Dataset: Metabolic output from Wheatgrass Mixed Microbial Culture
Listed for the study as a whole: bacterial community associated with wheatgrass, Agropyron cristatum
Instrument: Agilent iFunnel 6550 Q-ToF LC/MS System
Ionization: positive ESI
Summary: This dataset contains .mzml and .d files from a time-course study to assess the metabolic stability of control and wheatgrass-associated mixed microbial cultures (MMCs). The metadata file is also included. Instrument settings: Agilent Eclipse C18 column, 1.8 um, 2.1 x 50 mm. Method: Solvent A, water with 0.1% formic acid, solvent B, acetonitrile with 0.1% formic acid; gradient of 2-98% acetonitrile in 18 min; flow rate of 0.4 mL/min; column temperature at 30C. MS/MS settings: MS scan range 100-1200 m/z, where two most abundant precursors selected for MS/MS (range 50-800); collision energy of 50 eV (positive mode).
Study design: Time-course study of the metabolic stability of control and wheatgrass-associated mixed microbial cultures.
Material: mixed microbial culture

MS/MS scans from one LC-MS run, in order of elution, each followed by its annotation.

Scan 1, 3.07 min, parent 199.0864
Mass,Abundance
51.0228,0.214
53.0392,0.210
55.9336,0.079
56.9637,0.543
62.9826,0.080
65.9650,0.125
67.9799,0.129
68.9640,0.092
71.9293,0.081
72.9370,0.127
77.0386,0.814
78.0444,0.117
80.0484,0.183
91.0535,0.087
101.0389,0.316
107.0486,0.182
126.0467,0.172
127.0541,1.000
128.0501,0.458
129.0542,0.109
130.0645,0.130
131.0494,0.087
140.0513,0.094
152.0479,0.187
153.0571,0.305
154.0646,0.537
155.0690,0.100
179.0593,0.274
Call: C12H11N2O+; most likely C12H10N2O as [M+H]+. No structure assigned.
Peak formulas, by exact mass: 154.0646: C11H8N+ (CH3NO lost) | 153.0571: C11H7N+• | 131.0494: C9H7O+ (C3H4N2 lost) | 130.0645: C9H8N+ (C3H3NO lost) | 128.0501: C9H6N+ (C3H5NO lost) | 127.0541: C10H7+ (C2H4N2O lost) | 126.0467: C10H6+• | 107.0486: C7H7O+ (C5H4N2 lost) | 101.0389: C8H5+ (C4H6N2O lost) | 91.0535: C7H7+ | 77.0386: C6H5+ | 53.0392: C4H5+ | 51.0228: C4H3+

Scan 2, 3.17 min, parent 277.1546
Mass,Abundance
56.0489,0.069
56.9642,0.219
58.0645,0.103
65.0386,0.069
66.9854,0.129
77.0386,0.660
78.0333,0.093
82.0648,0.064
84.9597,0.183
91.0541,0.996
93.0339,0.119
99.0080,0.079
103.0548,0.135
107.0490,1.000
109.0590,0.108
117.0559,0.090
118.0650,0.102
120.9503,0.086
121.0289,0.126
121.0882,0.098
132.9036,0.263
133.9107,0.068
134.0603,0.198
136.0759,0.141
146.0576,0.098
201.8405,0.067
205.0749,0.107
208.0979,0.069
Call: C15H21N2O3+; most likely C15H20N2O3 as [M+H]+. No structure assigned.
Peak formulas, by exact mass: 136.0759: C8H10NO+ | 134.0603: C8H8NO+ | 121.0289: C7H5O2+ | 118.0650: C8H8N+ | 107.0490: C7H7O+ | 103.0548: C8H7+ | 99.0080: C4H3O3+ | 93.0339: C6H5O+ | 91.0541: C7H7+ | 82.0648: C5H8N+ | 78.0333: C5H4N+ | 77.0386: C6H5+ | 65.0386: C5H5+ | 58.0645: C3H8N+ | 56.0489: C3H6N+

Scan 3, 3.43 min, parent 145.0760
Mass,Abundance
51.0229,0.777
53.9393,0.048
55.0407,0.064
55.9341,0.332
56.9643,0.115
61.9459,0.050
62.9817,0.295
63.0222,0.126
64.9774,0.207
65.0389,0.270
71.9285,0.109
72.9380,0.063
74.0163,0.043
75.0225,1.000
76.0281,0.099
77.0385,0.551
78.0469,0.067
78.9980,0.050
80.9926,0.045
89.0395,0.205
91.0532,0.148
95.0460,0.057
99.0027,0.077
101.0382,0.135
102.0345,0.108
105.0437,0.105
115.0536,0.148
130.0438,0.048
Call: C9H9N2+; most likely C9H8N2 as [M+H]+. No structure assigned.
Peak formulas, by exact mass: 105.0437: C6H5N2+ (C3H4 lost) | 102.0345: C7H4N+ (C2H5N lost) | 101.0382: C8H5+ (CH4N2 lost) | 91.0532: C7H7+ (C2H2N2 lost) | 89.0395: C7H5+ (C2H4N2 lost) | 77.0385: C6H5+ (C3H4N2 lost) | 65.0389: C5H5+ (C4H4N2 lost) | 63.0222: C5H3+ (C4H6N2 lost) | 51.0229: C4H3+ (C5H6N2 lost)

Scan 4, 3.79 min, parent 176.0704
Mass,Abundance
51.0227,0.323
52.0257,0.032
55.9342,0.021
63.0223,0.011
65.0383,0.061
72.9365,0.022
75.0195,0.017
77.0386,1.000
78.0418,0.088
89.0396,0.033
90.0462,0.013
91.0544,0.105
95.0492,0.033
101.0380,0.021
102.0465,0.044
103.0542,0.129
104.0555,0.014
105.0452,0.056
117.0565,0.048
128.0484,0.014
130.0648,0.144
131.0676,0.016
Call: C10H10NO2+; most likely C10H9NO2 as [M+H]+. No structure assigned. Likely class: Indoles and derivatives.
Ranked candidates for C10H9NO2 [M+H]+: Indole-3-acetic acid, O=C(O)Cc1c[nH]c2ccccc12 13% | indole-1-acetic acid, O=C(O)Cn1ccc2ccccc21 8% | not listed 79%
Peak formulas, by exact mass: 130.0648: C9H8N+ (CH2O2 lost) | 103.0542: C8H7+ (C2H3NO2 lost) | 91.0544: C7H7+ (C3H3NO2 lost) | 77.0386: C6H5+ (C4H5NO2 lost) | 65.0383: C5H5+ | 51.0227: C4H3+

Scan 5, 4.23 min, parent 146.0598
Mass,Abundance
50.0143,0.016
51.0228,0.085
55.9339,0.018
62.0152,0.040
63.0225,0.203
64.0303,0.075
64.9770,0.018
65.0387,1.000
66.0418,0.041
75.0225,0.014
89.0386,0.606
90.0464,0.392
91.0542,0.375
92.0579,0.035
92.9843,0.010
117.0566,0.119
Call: The ion is C9H8NO+. Likely class: Indoles and derivatives.
Peak formulas, by exact mass: 117.0566: C8H7N+• | 91.0542: C7H7+ (C2HNO lost) | 90.0464: C7H6+• | 89.0386: C7H5+ (C2H3NO lost) | 65.0387: C5H5+ (C4H3NO lost) | 63.0225: C5H3+ (C4H5NO lost) | 51.0228: C4H3+ (C5H5NO lost)

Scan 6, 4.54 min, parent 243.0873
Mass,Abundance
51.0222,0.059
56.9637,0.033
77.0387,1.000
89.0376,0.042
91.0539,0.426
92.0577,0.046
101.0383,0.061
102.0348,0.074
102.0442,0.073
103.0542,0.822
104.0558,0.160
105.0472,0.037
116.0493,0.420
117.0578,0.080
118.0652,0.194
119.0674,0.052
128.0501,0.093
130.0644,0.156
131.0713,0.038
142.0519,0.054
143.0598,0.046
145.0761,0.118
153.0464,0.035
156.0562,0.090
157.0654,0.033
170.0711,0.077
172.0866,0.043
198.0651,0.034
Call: Putatively lumichrome (C12H10N4O2, [M+H]+): Cc1cc2nc3nc(O)nc(O)c3nc2cc1C. Belongs to Organoheterocyclic compounds > Pteridines and derivatives.
Peak formulas, by exact mass: 198.0651: C11H8N3O+ (CH3NO lost) | 172.0866: C10H10N3+ (C2HNO2 lost) | 170.0711: C10H8N3+ (C2H3NO2 lost) | 156.0562: C9H6N3+ (C3H5NO2 lost) | 145.0761: C9H9N2+ (C3H2N2O2 lost) | 143.0598: C9H7N2+ | 130.0644: C9H8N+ | 128.0501: C9H6N+ | 118.0652: C8H8N+ | 116.0493: C8H6N+ | 103.0542: C8H7+ | 102.0348: C7H4N+ | 101.0383: C8H5+ | 91.0539: C7H7+ | 89.0376: C7H5+ | 77.0387: C6H5+ phenyl | 51.0222: C4H3+

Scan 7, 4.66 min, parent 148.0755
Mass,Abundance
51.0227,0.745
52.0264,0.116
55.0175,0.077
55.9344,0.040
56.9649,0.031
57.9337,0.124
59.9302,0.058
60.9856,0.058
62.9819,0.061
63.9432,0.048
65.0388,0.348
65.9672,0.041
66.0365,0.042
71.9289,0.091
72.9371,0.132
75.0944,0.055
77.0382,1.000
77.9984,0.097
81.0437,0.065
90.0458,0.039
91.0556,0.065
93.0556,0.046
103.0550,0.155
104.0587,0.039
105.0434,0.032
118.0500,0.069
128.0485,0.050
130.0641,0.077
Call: The ion is C9H10NO+.
Peak formulas, by exact mass: 130.0641: C9H8N+ (H2O lost) | 103.0550: C8H7+ (CH3NO lost) | 77.9984: C4NO+ (C5H10 lost) | 77.0382: C6H5+ (C3H5NO lost) | 65.0388: C5H5+ (C4H5NO lost) | 55.0175: C3H3O+ (C6H7N lost) | 51.0227: C4H3+ (C5H7NO lost)

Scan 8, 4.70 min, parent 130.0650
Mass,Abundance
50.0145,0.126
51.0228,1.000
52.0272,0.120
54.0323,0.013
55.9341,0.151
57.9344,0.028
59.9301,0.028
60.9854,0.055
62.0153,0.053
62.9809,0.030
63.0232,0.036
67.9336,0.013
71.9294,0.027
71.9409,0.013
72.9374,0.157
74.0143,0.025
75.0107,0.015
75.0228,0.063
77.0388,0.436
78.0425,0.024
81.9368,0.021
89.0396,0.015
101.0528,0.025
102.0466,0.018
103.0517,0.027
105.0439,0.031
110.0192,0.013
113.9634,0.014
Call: The ion is C9H8N+.
Peak formulas, by exact mass: 77.0388: C6H5+ (C3H3N lost) | 51.0228: C4H3+ (C5H5N lost) | 50.0145: C4H2+•

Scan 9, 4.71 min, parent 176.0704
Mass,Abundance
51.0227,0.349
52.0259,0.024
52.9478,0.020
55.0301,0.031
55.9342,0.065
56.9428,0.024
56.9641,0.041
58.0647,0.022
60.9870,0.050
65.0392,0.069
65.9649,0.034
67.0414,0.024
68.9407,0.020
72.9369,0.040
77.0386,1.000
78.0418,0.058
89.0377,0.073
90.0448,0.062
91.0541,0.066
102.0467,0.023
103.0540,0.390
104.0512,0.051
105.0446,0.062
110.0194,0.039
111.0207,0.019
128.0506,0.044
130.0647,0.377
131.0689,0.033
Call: C10H10NO2+; most likely C10H9NO2 as [M+H]+. No structure assigned.
Ranked candidates for C10H9NO2 [M+H]+: Indole-3-acetic acid, O=C(O)Cc1c[nH]c2ccccc12 9% | indole-1-acetic acid, O=C(O)Cn1ccc2ccccc21 8% | not listed 83%
Peak formulas, by exact mass: 130.0647: C9H8N+ (CH2O2 lost) | 103.0540: C8H7+ (C2H3NO2 lost) | 91.0541: C7H7+ (C3H3NO2 lost) | 89.0377: C7H5+ (C3H5NO2 lost) | 77.0386: C6H5+ (C4H5NO2 lost) | 65.0392: C5H5+ | 51.0227: C4H3+

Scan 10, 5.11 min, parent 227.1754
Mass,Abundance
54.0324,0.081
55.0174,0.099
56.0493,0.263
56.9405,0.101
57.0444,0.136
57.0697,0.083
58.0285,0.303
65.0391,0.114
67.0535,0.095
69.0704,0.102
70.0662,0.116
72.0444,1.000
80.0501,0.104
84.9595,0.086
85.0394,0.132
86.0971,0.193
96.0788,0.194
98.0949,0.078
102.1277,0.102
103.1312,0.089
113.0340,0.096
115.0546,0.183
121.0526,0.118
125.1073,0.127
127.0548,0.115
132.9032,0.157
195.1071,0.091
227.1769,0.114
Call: C12H23N2O2+; most likely C12H22N2O2 as [M+H]+. No structure assigned.
Peak formulas, by exact mass: 227.1769: C12H23N2O2+ (precursor) | 125.1073: C7H13N2+ | 121.0526: C7H7NO+• | 115.0546: C9H7+ | 113.0340: C4H5N2O2+ | 102.1277: C6H16N+ | 86.0971: C5H12N+ | 85.0394: C3H5N2O+ | 80.0501: C5H6N+ | 72.0444: C3H6NO+ | 69.0704: C5H9+ | 67.0535: C5H7+ | 65.0391: C5H5+ | 58.0285: C2H4NO+ | 57.0697: C4H9+ | 57.0444: C2H5N2+ | 56.0493: C3H6N+ | 55.0174: C3H3O+

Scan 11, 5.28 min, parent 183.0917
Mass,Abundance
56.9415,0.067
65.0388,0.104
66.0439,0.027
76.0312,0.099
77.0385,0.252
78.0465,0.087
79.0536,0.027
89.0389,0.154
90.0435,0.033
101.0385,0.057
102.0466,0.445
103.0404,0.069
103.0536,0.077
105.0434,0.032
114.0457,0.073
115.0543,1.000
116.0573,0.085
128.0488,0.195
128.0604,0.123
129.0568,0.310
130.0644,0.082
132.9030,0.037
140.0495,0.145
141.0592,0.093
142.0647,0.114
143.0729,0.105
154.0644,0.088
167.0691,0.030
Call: C12H11N2+; most likely C12H10N2 as [M+H]+. No structure assigned.
Peak formulas, by exact mass: 154.0644: C11H8N+ (CH3N lost) | 143.0729: C10H9N+• | 142.0647: C10H8N+ (C2H3N lost) | 140.0495: C10H6N+ (C2H5N lost) | 130.0644: C9H8N+ (C3H3N lost) | 129.0568: C9H7N+• | 128.0488: C9H6N+ (C3H5N lost) | 115.0543: C9H7+ (C3H4N2 lost) | 103.0536: C8H7+ (C4H4N2 lost) | 102.0466: C8H6+• | 101.0385: C8H5+ (C4H6N2 lost) | 89.0389: C7H5+ (C5H6N2 lost) | 77.0385: C6H5+ | 65.0388: C5H5+

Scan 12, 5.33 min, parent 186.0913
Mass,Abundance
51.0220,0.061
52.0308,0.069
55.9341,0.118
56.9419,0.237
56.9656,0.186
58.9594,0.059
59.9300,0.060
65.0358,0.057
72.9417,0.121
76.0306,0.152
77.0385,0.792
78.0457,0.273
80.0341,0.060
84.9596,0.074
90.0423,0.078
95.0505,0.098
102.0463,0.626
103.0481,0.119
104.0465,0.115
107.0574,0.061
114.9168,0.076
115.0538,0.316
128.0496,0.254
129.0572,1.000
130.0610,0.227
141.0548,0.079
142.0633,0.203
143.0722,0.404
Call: C12H12NO+; most likely C12H11NO as [M+H]+. No structure assigned.
Peak formulas, by exact mass: 143.0722: C10H9N+• | 129.0572: C9H7N+• | 128.0496: C9H6N+ (C3H6O lost) | 115.0538: C9H7+ (C3H5NO lost) | 102.0463: C8H6+• | 78.0457: C6H6+• | 77.0385: C6H5+ | 76.0306: C6H4+• | 51.0220: C4H3+

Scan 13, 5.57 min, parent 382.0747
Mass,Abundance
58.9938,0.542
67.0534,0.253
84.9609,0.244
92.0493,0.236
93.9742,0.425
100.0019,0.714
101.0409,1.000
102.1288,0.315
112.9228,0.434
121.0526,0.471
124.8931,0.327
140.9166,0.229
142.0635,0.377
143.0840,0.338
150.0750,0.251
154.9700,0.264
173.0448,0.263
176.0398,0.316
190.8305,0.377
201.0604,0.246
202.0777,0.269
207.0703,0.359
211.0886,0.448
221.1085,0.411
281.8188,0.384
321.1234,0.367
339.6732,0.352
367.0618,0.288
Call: No annotation.

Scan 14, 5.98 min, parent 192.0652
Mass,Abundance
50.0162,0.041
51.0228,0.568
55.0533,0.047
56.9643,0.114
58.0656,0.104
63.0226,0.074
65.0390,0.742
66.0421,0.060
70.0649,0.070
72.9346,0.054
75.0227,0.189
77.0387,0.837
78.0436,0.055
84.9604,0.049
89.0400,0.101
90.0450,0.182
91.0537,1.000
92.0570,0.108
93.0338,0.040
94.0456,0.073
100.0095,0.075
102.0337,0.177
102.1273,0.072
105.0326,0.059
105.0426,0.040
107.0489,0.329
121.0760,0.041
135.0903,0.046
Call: C10H10NO3+; most likely C10H9NO3 as [M+H]+. No structure assigned.
Ranked candidates for C10H9NO3 [M+H]+: 5-hydroxyindole-3-acetic acid, O=C(O)Cc1c[nH]c2ccc(O)cc12 26% | NCC(=O)c1ccc2c(c1)OC=CO2 (in silico) 3% | 4-methoxyiminochromen-2-one, CON=C1CC(=O)Oc2ccccc21 3% | not listed 68%
Peak formulas, by exact mass: 107.0489: C7H7O+ (C3H3NO2 lost) | 105.0326: C7H5O+ (C3H5NO2 lost) | 102.0337: C7H4N+ (C3H6O3 lost) | 93.0338: C6H5O+ (C4H5NO2 lost) | 91.0537: C7H7+ | 77.0387: C6H5+ | 65.0390: C5H5+ | 63.0226: C5H3+ | 55.0533: C4H7+ | 51.0228: C4H3+

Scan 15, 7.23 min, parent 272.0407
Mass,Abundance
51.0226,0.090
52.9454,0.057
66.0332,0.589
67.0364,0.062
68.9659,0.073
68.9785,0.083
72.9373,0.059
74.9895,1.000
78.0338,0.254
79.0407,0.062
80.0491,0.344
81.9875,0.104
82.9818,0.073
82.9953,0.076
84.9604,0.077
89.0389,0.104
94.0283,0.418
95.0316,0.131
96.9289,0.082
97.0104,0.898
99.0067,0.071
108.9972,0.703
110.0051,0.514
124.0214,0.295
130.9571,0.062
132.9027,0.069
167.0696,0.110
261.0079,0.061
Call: C11H14NO3S2+; most likely C11H13NO3S2 as [M+H]+. No structure assigned.
Peak formulas, by exact mass: 167.0696: C9H11O3+ | 124.0214: C6H6NS+ | 110.0051: C5H4NS+ | 108.9972: C5H3NS+• | 99.0067: C4H3O3+ | 97.0104: C5H5S+ | 94.0283: C5H4NO+ | 89.0389: C7H5+ | 82.9953: C4H3S+ | 81.9875: C4H2S+• | 80.0491: C5H6N+ | 78.0338: C5H4N+ | 74.9895: C2H3OS+ | 68.9785: C3HS+ | 66.0332: C4H4N+ | 51.0226: C4H3+

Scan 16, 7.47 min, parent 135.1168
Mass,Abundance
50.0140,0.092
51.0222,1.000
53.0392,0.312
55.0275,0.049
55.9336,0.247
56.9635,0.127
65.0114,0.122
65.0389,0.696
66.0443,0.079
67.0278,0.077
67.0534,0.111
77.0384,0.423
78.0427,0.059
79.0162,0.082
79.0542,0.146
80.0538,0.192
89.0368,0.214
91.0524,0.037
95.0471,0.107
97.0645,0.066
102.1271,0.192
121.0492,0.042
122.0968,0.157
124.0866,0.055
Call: The ion is C10H15+.
Peak formulas, by exact mass: 79.0542: C6H7+ (C4H8 lost) | 77.0384: C6H5+ (C4H10 lost) | 67.0534: C5H7+ (C5H8 lost) | 65.0389: C5H5+ (C5H10 lost) | 53.0392: C4H5+ (C6H10 lost) | 51.0222: C4H3+ (C6H12 lost)

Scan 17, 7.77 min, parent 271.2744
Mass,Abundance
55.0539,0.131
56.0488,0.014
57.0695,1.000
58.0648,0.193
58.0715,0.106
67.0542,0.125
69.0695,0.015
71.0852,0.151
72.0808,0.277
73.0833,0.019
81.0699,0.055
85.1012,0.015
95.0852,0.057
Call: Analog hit: N-[3-(Dimethylamino)propyl]dodecanamide | CCCCCCCCCCCC(=O)NCCCN(C)C | [M+H]+ | delta -14.0157 | -CH2. Formula C16H34N2O, [M+H]+. Likely change: one CH2 fewer (demethylated form or lower homolog). The scaffold is a hypothesis.
Peak formulas, by exact mass: 95.0852: C7H11+ | 85.1012: C6H13+ | 81.0699: C6H9+ | 72.0808: C4H10N+ | 71.0852: C5H11+ | 69.0695: C5H9+ | 67.0542: C5H7+ | 58.0648: C3H8N+ | 57.0695: C4H9+ | 55.0539: C4H7+

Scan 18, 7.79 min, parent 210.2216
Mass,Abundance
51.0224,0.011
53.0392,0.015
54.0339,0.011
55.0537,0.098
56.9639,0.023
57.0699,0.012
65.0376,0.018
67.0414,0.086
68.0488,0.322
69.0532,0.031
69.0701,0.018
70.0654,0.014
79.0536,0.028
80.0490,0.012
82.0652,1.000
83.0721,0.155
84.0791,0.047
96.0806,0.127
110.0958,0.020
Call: The ion is C14H28N+.
Peak formulas, by exact mass: 96.0806: C6H10N+ | 82.0652: C5H8N+ | 68.0488: C4H6N+ | 55.0537: C4H7+

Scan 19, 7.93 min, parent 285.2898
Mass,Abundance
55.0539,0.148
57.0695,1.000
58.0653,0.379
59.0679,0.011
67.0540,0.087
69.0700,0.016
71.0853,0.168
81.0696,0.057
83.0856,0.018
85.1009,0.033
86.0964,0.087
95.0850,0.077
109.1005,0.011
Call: C17H37N2O+; most likely C17H36N2O as [M+H]+. No structure assigned. Likely class: Fatty Acyls.
Ranked candidates for C17H36N2O [M+H]+: N-[3-(Dimethylamino)propyl]dodecanamide, CCCCCCCCCCCC(=O)NCCCN(C)C 20% | not listed 80%
Peak formulas, by exact mass: 95.0850: C7H11+ | 86.0964: C5H12N+ | 81.0696: C6H9+ | 71.0853: C5H11+ | 67.0540: C5H7+ | 58.0653: C3H8N+ | 57.0695: C4H9+ | 55.0539: C4H7+

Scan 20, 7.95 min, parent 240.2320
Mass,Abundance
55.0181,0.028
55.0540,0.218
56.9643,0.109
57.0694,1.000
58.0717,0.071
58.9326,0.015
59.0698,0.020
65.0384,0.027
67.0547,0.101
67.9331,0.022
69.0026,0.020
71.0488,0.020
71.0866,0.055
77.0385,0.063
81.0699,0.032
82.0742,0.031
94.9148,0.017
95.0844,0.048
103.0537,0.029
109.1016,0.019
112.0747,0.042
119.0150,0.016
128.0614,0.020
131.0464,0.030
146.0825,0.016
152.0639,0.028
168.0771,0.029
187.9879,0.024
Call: The ion is C15H30NO+.
Peak formulas, by exact mass: 112.0747: C6H10NO+ | 77.0385: C6H5+ | 67.0547: C5H7+ | 57.0694: C4H9+ | 55.0540: C4H7+
